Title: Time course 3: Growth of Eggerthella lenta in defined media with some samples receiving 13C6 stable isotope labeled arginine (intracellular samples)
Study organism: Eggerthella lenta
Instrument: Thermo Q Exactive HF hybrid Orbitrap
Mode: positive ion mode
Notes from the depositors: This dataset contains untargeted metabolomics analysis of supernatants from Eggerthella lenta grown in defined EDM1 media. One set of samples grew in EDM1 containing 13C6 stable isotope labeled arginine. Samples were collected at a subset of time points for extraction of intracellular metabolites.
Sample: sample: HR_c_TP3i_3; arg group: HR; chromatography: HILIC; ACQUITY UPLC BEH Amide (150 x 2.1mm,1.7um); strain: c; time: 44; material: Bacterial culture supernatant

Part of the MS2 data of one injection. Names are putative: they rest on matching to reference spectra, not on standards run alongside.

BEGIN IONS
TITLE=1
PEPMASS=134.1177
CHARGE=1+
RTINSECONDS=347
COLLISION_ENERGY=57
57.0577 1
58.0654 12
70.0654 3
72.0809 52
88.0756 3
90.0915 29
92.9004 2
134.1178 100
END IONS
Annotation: Composition C6H16NO2+; not identified further. Class: Organonitrogen compounds. Confidence 1.00.

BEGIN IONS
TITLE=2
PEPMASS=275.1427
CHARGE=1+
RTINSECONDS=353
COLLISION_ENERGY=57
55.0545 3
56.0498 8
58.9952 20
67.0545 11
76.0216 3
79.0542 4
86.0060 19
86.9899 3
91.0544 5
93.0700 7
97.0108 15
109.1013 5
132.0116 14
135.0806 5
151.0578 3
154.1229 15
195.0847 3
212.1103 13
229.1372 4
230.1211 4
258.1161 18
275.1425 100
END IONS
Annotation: Likely formula C12H22N2O3S ([M+H]+, ion C12H23N2O3S+). Confidence 0.76.
Structure candidates for C12H22N2O3S [M+H]+, most likely first: NC(=O)CCCCCCCC1NC(C(=O)O)CS1 (in silico) (0.19); other (0.81)

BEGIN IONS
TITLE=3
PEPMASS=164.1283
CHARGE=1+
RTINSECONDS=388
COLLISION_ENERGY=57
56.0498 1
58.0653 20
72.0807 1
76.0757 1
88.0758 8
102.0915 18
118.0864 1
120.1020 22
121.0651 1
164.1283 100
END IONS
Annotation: Composition C7H18NO3+; not identified further. Class: Organonitrogen compounds. Confidence 1.00.

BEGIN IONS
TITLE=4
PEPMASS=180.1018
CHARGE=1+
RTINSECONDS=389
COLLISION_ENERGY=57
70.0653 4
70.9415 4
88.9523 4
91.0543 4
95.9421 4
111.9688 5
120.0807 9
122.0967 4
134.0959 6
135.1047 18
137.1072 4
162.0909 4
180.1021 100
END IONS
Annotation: Composition C10H14NO2+; not identified further. Confidence 1.00.
Structure candidates for C10H14NO2 [M]+, most likely first: 2-(2,4,6-trimethylpyridin-1-ium-1-yl)acetic acid, Cc1cc(C)[n+](CC(=O)O)c(C)c1 (0.30); other (0.70)

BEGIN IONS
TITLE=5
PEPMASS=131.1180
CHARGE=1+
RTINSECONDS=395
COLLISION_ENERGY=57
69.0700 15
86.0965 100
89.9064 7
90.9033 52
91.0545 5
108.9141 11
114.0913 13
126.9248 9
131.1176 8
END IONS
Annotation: Assigned ions: 114.0913 C6H12NO+, 86.0965 C5H12N+, 69.0700 C5H9+. Likely formula C6H14N2O ([M+H]+, ion C6H15N2O+). Class: Carboxylic acids and derivatives. Confidence 0.98.
Structure candidates for C6H14N2O [M+H]+, most likely first: isoleucinamide, CCC(C)C(N)C(N)=O (0.07); N-(5-aminopentyl)formamide, NCCCCCNC=O (0.04); CC(C)CC(N)C(N)=O (0.04); other (0.85)

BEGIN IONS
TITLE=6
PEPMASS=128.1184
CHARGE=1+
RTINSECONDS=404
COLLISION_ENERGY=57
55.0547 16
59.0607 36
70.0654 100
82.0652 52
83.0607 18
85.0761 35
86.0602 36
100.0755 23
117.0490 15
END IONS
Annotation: Composition C6H14N3+; not identified further. Confidence 1.00.

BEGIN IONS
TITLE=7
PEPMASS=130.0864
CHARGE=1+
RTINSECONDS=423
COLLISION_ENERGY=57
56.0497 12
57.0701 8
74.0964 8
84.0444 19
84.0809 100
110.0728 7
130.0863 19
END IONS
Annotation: [M+H]+, C6H11NO2, O=C(O)C1CCCCN1, Pipecolic acid [level 2]. (Organic acids and derivatives / Carboxylic acids and derivatives)

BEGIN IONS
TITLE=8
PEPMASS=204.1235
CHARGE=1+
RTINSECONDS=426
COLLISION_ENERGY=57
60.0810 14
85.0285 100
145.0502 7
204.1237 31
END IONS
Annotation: Main product ions: 85.0285 C4H5O2+, 60.0810 C3H10N+. Composition C9H18NO4+; not identified further. Class: Carboxylic acids and derivatives. Confidence 1.00.

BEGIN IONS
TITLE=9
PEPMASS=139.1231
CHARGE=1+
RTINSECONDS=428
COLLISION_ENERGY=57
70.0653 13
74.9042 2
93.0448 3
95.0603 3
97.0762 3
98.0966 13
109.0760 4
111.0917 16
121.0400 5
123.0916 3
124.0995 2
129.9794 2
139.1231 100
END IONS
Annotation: Peaks explained: 111.0917 C6H11N2+, 109.0760 C6H9N2+, 98.0966 C6H12N+, 97.0762 C5H9N2+, 95.0603 C5H7N2+, 70.0653 C4H8N+. Composition C8H15N2+; not identified further. Confidence 1.00.

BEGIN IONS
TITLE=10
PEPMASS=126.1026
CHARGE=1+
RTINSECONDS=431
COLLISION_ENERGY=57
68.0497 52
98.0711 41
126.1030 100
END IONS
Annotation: Likely formula C6H11N3 ([M+H]+, ion C6H12N3+). Confidence 0.97.
Structure candidates for C6H11N3 [M+H]+, most likely first: 1-Methylhistamine, Cn1cnc(CCN)c1 (0.14); other (0.86)

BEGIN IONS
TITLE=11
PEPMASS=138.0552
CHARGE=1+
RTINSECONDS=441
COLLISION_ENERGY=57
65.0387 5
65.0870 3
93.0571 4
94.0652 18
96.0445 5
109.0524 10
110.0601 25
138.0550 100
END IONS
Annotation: Composition C7H8NO2+; not identified further. Class: Pyridines and derivatives. Confidence 1.00.

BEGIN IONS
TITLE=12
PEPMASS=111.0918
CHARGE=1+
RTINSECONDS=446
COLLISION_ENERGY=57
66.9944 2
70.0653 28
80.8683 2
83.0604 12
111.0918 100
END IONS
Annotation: Composition C6H11N2+; not identified further. Confidence 0.99.

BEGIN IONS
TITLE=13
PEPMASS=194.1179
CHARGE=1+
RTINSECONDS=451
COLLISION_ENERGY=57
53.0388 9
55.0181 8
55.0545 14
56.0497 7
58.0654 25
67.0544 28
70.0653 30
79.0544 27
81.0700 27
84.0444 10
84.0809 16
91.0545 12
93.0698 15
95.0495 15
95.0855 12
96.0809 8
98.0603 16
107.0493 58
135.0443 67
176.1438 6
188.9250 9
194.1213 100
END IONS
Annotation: Composition C11H16NO2+; not identified further. Confidence 0.98.

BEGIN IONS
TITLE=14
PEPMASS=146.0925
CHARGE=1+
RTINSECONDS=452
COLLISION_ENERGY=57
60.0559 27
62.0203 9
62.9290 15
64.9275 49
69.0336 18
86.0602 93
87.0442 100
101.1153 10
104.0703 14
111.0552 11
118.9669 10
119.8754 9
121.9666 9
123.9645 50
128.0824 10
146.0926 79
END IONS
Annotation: Likely formula C5H11N3O2 ([M+H]+, ion C5H12N3O2+). Class: Carboxylic acids and derivatives. Confidence 0.99.
Structure candidates for C5H11N3O2 [M+H]+, most likely first: 4-guanidinobutanoic acid, NC(N)=NCCCC(=O)O (0.30); 4-(hydrazinylmethylideneamino)butanoic acid, NN=CNCCCC(=O)O (0.15); other (0.55)

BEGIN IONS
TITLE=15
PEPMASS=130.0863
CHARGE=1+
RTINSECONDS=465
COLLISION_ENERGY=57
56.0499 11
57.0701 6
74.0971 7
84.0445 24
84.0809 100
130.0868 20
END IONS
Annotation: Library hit: Pipecolic acid; C6H11NO2; [M+H]+; O=C(O)C1CCCCN1. Belongs to Carboxylic acids and derivatives.

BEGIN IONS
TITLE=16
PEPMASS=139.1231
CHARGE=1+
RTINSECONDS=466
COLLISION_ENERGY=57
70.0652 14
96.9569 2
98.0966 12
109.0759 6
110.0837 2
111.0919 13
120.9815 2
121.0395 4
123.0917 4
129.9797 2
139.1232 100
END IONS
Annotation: Composition C8H15N2+; not identified further. Confidence 1.00.

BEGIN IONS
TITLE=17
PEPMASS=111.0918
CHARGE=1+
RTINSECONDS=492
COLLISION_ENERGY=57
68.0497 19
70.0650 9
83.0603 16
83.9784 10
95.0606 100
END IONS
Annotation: Composition C6H11N2+; not identified further. Confidence 1.00.

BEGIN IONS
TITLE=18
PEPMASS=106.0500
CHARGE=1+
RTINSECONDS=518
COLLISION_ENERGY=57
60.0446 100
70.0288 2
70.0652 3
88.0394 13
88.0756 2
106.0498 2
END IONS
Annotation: Composition C3H8NO3+; not identified further. Confidence 1.00.

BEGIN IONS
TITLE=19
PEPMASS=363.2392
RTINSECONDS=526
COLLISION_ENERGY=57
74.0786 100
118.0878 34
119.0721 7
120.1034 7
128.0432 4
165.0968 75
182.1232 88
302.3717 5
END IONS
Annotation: No annotation.

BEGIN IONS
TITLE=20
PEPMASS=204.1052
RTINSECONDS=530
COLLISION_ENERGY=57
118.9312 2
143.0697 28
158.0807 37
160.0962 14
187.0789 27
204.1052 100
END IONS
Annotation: Unknown.

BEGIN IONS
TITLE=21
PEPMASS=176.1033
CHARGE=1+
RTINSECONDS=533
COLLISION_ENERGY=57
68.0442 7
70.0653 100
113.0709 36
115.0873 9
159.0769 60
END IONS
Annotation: Unknown.

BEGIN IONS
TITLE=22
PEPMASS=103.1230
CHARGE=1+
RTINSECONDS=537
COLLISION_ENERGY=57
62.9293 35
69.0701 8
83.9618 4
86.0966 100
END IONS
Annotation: Likely formula C5H14N2 ([M+H]+, ion C5H15N2+). Class: Organonitrogen compounds. Confidence 0.96.
Structure candidates for C5H14N2 [M+H]+, most likely first: Cadaverine, NCCCCCN (0.27); other (0.73)

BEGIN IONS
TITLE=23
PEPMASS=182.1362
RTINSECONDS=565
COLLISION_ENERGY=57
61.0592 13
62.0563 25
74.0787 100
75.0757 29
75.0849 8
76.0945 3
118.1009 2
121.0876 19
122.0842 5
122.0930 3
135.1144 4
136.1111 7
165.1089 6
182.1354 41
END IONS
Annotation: No annotation.

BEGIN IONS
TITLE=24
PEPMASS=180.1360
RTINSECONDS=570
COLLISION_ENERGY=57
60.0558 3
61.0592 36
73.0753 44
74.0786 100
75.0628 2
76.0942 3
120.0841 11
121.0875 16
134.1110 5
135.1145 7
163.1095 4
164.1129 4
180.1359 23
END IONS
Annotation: Not annotated.

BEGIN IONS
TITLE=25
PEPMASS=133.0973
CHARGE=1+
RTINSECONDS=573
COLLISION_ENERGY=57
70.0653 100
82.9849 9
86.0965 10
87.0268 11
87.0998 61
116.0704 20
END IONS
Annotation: Composition C5H13N2O2+; not identified further. Class: Carboxylic acids and derivatives. Confidence 1.00.
Structure candidates, most likely first: Proline, O=C(O)C1CCCN1 as [M+NH4]+ (0.30); Ornithine, NCCCC(N)C(=O)O as [M+H]+ (0.25); 2-(1-aminoethylamino)propanoic acid, CC(N)NC(C)C(=O)O as [M+H]+ (0.07); 2-(2-aminoethylamino)propanoic acid, CC(NCCN)C(=O)O as [M+H]+ (0.03); other (0.35)
